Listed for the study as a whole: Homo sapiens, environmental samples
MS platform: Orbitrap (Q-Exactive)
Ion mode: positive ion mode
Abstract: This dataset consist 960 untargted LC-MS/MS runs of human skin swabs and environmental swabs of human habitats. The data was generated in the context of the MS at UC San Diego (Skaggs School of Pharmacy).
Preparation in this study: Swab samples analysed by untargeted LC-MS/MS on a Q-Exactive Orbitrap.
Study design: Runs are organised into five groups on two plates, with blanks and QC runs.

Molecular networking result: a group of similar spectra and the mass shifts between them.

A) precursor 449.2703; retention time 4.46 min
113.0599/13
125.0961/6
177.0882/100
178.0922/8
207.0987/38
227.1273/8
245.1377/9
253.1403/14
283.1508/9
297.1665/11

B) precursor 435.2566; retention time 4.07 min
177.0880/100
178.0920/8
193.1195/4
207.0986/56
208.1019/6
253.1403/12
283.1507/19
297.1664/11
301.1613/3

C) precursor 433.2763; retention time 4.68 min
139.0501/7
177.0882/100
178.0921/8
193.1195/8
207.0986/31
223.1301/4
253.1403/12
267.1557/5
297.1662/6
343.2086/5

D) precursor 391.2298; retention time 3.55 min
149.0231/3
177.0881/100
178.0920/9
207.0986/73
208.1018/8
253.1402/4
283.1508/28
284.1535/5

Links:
D to B: +44.0268, +C2H4O
C to B: +1.9803, +O -CH2
B to A: +14.0138, +CH2

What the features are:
D: [M+H]+ of Hexa(methoxymethyl)melamine (C15H30N6O6); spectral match. COCN(COC)c1nc(N(COC)COC)nc(N(COC)COC)n1. Belongs to Organic nitrogen compounds > Organonitrogen compounds.
B: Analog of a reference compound (COCN(CO)c1nc(N(COC)COC)nc(N(COC)COC)n1); mass difference +58.0419, +C3H6O. So [M+H]+ of C17H34N6O7. The scaffold is a hypothesis.
C: Tentative composition C18H37N6O6+.
A: Propagated from B (+CH2): C18H36N6O7 as [M+H]+.
